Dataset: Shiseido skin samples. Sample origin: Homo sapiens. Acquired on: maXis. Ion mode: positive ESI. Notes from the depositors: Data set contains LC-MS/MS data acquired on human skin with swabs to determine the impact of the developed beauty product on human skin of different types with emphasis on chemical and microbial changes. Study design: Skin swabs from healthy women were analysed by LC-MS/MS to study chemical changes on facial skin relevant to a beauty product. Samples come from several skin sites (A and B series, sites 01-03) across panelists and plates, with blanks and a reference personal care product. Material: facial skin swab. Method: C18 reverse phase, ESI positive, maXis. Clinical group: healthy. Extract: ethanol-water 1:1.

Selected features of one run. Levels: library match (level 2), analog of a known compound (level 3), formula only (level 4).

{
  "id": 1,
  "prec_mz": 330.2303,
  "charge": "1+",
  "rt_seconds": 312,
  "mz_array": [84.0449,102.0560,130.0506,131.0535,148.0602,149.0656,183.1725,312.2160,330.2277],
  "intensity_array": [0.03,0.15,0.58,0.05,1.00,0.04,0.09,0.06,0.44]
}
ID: glutamate dodecanoic acid, C17H31NO5, [M+H]+, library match (level 2). SMILES CCCCCCCCCCCC(=O)NC(CCC(=O)O)C(=O)O Chain isomers are possible.

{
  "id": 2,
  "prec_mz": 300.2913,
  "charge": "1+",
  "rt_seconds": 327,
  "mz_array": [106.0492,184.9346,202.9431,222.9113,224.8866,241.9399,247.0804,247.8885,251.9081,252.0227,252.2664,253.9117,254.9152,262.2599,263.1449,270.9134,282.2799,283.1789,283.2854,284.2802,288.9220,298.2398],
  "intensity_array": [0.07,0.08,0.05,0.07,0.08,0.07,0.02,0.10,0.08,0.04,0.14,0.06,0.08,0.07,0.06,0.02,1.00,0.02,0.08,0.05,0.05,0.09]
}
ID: Likely formula C18H37NO2 ([M+H]+, ion C18H38NO2+).
